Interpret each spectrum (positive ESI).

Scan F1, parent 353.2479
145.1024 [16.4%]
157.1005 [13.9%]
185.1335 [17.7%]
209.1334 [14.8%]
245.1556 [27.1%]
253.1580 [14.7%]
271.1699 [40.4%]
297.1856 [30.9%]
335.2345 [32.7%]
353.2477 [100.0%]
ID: Ion formula C24H33O2+; adduct and structure open. Class: Steroids and steroid derivatives. May be an in-source fragment. RT = 4.2 min.
Fragment ions: 353.2477 = C24H33O2+ (precursor) | 335.2345 = C24H31O+ (H2O lost) | 297.1856 = C20H25O2+ (C4H8 lost) | 271.1699 = C18H23O2+ (C6H10 lost) | 253.1580 = C18H21O+ | 245.1556 = C16H21O2+ | 209.1334 = C16H17+ | 185.1335 = C14H17+ | 157.1005 = C12H13+ | 145.1024 = C11H13+

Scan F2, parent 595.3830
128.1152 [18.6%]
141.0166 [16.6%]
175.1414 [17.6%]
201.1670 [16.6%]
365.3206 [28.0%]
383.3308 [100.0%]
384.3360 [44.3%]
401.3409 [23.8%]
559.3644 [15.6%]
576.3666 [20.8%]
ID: Ion formula C33H55O9+; adduct and structure open. Class: Steroids and steroid derivatives. RT = 4.8 min.
Fragment ions: 559.3644 = C33H51O7+ (2 H2O lost) | 401.3409 = C27H45O2+ | 383.3308 = C27H43O+ | 365.3206 = C27H41+

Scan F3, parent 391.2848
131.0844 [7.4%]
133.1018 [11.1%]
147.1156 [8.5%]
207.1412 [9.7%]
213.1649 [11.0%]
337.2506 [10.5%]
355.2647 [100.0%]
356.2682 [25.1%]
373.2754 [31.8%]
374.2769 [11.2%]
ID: Ion formula C24H39O4+; adduct and structure open. RT = 4.5 min.
Fragment ions: 373.2754 = C24H37O3+ (H2O lost) | 355.2647 = C24H35O2+ (2 H2O lost) | 337.2506 = C24H33O+ (3 H2O lost) | 213.1649 = C16H21+ | 133.1018 = C10H13+ | 131.0844 = C10H11+

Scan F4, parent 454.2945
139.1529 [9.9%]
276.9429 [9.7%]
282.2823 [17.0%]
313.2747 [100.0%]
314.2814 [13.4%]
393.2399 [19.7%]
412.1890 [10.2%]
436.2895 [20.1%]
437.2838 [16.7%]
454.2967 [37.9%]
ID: Lipid: LPE 16:0 (C21H44NO7P, [M+H]+). RT = 5.9 min.
Fragment ions: 454.2967 = C21H45NO7P+ (precursor) | 393.2399 = C19H38O6P+ (C2H7NO lost) | 313.2747 = C19H37O3+

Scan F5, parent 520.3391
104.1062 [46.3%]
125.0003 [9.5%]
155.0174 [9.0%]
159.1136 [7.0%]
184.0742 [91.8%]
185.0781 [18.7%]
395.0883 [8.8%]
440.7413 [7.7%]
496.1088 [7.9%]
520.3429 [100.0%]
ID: lysophosphatidylcholine; LPC 18:2; C26H50NO7P; [M+H]+. The chain is known only by its carbons and double bonds. RT = 5.8 min.
Fragment ions: 520.3429 = C26H51NO7P+ (precursor) | 184.0742 = C5H15NO4P+ | 125.0003 = C2H6O4P+ | 104.1062 = C5H14NO+

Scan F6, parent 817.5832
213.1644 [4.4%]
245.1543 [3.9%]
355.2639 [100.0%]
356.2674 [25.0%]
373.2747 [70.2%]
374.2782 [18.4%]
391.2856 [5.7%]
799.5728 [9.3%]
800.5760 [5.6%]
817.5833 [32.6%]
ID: Ion formula C48H81O10+; adduct and structure open. RT = 4.5 min.
Ranked candidates for C24H40O5 [2M+H]+: 0.30 cholic acid, CC(CCC(=O)O)C1CCC2C3C(O)CC4CC(O)CCC4(C)C3CC(O)C12C | 0.70 none of these
Fragment ions: 817.5833 = C48H81O10+ (precursor) | 799.5728 = C48H79O9+ (H2O lost) | 391.2856 = C24H39O4+ | 373.2747 = C24H37O3+ | 355.2639 = C24H35O2+ | 213.1644 = C16H21+

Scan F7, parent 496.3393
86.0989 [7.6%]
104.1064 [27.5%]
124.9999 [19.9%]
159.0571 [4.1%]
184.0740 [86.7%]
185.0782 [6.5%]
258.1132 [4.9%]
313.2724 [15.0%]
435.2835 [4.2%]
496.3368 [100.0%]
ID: Lipid: LPC 16:0 (C24H50NO7P, [M+H]+). RT = 6.1 min.
Fragment ions: 496.3368 = C24H51NO7P+ (precursor) | 313.2724 = C19H37O3+ | 184.0740 = C5H15NO4P+ | 124.9999 = C2H6O4P+ | 104.1064 = C5H14NO+

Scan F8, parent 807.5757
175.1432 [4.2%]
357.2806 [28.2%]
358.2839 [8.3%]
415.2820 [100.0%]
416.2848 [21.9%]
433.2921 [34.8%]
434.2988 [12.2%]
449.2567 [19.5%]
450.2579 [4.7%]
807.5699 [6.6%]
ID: Ion formula C48H80NaO8+; adduct and structure open. RT = 5.2 min.
Fragment ions: 807.5699 = C48H80NaO8+ (precursor) | 449.2567 = C25H37O7+ | 357.2806 = C24H37O2+

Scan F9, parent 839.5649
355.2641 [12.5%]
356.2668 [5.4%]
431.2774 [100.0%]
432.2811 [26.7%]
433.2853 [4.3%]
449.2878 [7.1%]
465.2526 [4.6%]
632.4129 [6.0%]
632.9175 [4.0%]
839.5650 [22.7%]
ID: Ion formula C48H80NaO10+; adduct and structure open. RT = 4.5 min.
Fragment ions: 839.5650 = C48H80NaO10+ (precursor) | 355.2641 = C24H35O2+

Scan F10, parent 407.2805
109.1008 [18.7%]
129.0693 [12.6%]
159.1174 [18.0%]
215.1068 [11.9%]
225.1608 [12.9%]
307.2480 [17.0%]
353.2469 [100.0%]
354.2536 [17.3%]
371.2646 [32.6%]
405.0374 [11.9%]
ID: Ion formula C24H39O5+; adduct and structure open. RT = 3.6 min.
Ranked candidates for C24H38O5 [M+H]+: 0.06 3-alpha-7-beta-12-keto, CC(CCC(=O)O)C1CCC2C3C(O)CC4CC(O)CCC4(C)C3CC(=O)C12C | 0.04 6alpha,7alpha-Dihydroxy-3-oxo-5beta-cholan-24-oic Acid, CC(CCC(=O)O)C1CCC2C3C(O)C(O)C4CC(=O)CCC4(C)C3CCC12C | 0.04 3alpha,12beta-Dihydroxy-11-oxo-5beta-cholan-24-oic Acid, CC(CCC(=O)O)C1CCC2C3CCC4CC(O)CCC4(C)C3C(=O)C(O)C12C | 0.86 none of these
Fragment ions: 353.2469 = C24H33O2+ (3 H2O lost) | 307.2480 = C16H35O5+ | 215.1068 = C14H15O2+ | 159.1174 = C12H15+ | 129.0693 = C10H9+ | 109.1008 = C8H13+

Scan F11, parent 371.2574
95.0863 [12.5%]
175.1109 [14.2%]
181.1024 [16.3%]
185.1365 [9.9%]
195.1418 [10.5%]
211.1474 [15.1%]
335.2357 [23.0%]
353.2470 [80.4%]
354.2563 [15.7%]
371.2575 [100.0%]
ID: Ion formula C24H35O3+; adduct and structure open. RT = 3.8 min.
Fragment ions: 371.2575 = C24H35O3+ (precursor) | 353.2470 = C24H33O2+ (H2O lost) | 335.2357 = C24H31O+ (2 H2O lost) | 211.1474 = C16H19+ | 181.1024 = C14H13+ | 175.1109 = C12H15O+ | 95.0863 = C7H11+

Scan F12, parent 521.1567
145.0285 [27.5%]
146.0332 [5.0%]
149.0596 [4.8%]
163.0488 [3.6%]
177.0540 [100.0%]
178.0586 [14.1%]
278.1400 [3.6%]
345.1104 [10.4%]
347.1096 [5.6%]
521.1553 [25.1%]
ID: Ion C24H29N2O9S+, likely [M+H]+ of C24H28N2O9S; structure open. RT = 3.1 min.
Ranked candidates for C24H28N2O9S [M+H]+: 0.14 COc1cc(C=CC(=O)NCCCCNC(=O)C=Cc2ccc(OS(=O)(=O)O)c(OC)c2)ccc1O (in silico) | 0.86 none of these
Fragment ions: 521.1553 = C24H29N2O9S+ (precursor) | 177.0540 = C10H9O3+ | 149.0596 = C9H9O2+ | 145.0285 = C9H5O2+

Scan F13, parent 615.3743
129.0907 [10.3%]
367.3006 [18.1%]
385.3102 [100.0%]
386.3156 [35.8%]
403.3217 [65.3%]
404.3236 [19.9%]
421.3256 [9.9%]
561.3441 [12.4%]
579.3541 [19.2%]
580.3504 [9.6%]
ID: Ion C32H55O11+, likely [M+H]+ of C32H54O11; structure open. RT = 4.1 min.
Fragment ions: 579.3541 = C32H51O9+ (2 H2O lost) | 561.3441 = C32H49O8+ (3 H2O lost) | 403.3217 = C26H43O3+ | 385.3102 = C26H41O2+ | 129.0907 = C7H13O2+

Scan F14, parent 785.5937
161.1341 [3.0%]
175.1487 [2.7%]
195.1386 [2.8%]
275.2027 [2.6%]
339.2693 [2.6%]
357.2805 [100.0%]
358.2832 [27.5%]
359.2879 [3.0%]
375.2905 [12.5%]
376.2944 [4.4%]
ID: Ion formula C48H81O8+; adduct and structure open. RT = 5.2 min.
Fragment ions: 375.2905 = C24H39O3+ | 357.2805 = C24H37O2+

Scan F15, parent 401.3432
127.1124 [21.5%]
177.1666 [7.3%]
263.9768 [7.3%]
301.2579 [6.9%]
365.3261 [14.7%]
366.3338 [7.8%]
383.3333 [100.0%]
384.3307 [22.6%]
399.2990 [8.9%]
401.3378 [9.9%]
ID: Ion C27H45O2+, likely [M+H]+ of C27H44O2; structure open. RT = 5.3 min.
Ranked candidates for C27H44O2 [M+H]+: 0.33 alfacalcidol, C=C1C(=CC=C2CCCC3(C)C2CCC3C(C)CCCC(C)C)CC(O)CC1O | 0.10 25-epoxycholesterol, CC(CCC1OC1(C)C)C1CCC2C3CC=C4CC(O)CCC4(C)C3CCC12C | 0.08 cholesta-5,7-dien-3beta,25-diol, CC(CCCC(C)(C)O)C1CCC2C3=CC=C4CC(O)CCC4(C)C3CCC21C | 0.05 cholesta-5,7-dien-3beta,24S-diol, CC(C)C(O)CCC(C)C1CCC2C3=CC=C4CC(O)CCC4(C)C3CCC21C | 0.44 none of these
Fragment ions: 401.3378 = C27H45O2+ (precursor) | 383.3333 = C27H43O+ (H2O lost) | 127.1124 = C8H15O+

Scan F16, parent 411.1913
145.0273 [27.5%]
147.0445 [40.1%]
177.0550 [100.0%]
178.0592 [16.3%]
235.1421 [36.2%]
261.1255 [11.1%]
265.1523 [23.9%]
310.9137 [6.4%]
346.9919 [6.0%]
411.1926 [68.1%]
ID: Ion C23H27N2O5+, likely [M+H]+ of C23H26N2O5; structure open. RT = 3.4 min.
Ranked candidates for C23H26N2O5 [M+H]+: 0.38 COc1cc(C=CC(=O)NCCCCNC(=O)C=Cc2ccc(O)cc2)ccc1O | 0.04 Coumaroyl feruloylputrescine, COc1cc(C=CC(=O)N(CCCCN)C(=O)C=Cc2ccc(O)cc2)ccc1O | 0.58 none of these
Fragment ions: 411.1926 = C23H27N2O5+ (precursor) | 177.0550 = C10H9O3+ | 147.0445 = C9H7O2+ | 145.0273 = C9H5O2+

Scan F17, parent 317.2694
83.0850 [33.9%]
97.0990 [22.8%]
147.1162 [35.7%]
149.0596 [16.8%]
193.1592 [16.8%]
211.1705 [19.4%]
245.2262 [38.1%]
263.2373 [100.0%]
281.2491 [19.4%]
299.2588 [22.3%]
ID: Ion formula C18H37O4+; adduct and structure open. RT = 5.0 min.
Ranked candidates for C18H36O4 [M+H]+: 0.26 9,10-Dihydroxystearic acid, CCCCCCCCC(O)C(O)CCCCCCCC(=O)O | 0.04 12,16-dihydroxyoctadecanoic acid, CCC(O)CCCC(O)CCCCCCCCCCC(=O)O | 0.04 9,12-dihydroxy stearic acid, CCCCCCC(O)CCC(O)CCCCCCCC(=O)O | 0.04 12,13-dihydroxy stearic acid, CCCCCC(O)C(O)CCCCCCCCCCC(=O)O | 0.04 10,11-dihydroxy stearic acid, CCCCCCCC(O)C(O)CCCCCCCCC(=O)O | 0.58 none of these
Fragment ions: 299.2588 = C18H35O3+ (H2O lost) | 281.2491 = C18H33O2+ (2 H2O lost) | 263.2373 = C18H31O+ (3 H2O lost) | 245.2262 = C18H29+ (H8O4 lost) | 147.1162 = C11H15+ | 83.0850 = C6H11+

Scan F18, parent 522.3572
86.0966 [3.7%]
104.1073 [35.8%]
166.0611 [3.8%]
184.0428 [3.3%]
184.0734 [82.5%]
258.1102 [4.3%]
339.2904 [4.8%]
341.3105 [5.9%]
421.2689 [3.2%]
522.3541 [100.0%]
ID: lysophosphatidylcholine; LPC 18:1; C26H52NO7P; [M+H]+. RT = 6.3 min.
Fragment ions: 522.3541 = C26H53NO7P+ (precursor) | 339.2904 = C21H39O3+ | 258.1102 = C8H21NO6P+ | 184.0734 = C5H15NO4P+ | 104.1073 = C5H14NO+ | 86.0966 = C5H12N+

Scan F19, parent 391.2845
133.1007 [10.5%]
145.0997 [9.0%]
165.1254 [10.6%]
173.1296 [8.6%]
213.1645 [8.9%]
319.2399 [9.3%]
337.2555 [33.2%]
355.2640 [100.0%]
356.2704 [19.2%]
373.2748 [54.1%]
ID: Ion formula C24H39O4+; adduct and structure open. RT = 4.9 min.
Fragment ions: 373.2748 = C24H37O3+ (H2O lost) | 355.2640 = C24H35O2+ (2 H2O lost) | 337.2555 = C24H33O+ (3 H2O lost) | 319.2399 = C24H31+ (H8O4 lost) | 213.1645 = C16H21+ | 133.1007 = C10H13+

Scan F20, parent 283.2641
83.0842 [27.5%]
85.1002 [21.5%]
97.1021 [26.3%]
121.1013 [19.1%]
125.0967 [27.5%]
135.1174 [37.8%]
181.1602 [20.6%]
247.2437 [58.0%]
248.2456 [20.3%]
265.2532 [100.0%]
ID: Ion formula C18H35O2+; adduct and structure open. RT = 6.3 min.
Fragment ions: 265.2532 = C18H33O+ (H2O lost) | 247.2437 = C18H31+ (2 H2O lost) | 181.1602 = C12H21O+ | 135.1174 = C10H15+ | 125.0967 = C8H13O+ | 121.1013 = C9H13+ | 97.1021 = C7H13+ | 85.1002 = C6H13+

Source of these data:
Source: Homo sapiens
Acquired on: impact
Study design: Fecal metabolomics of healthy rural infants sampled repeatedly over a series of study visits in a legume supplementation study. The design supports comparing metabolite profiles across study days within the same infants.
Clinical group: healthy
Extract: ethanol-water (9:1)
Method: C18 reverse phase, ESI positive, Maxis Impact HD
Time: day 6
Material: feces
Title: Malawi Legume Study
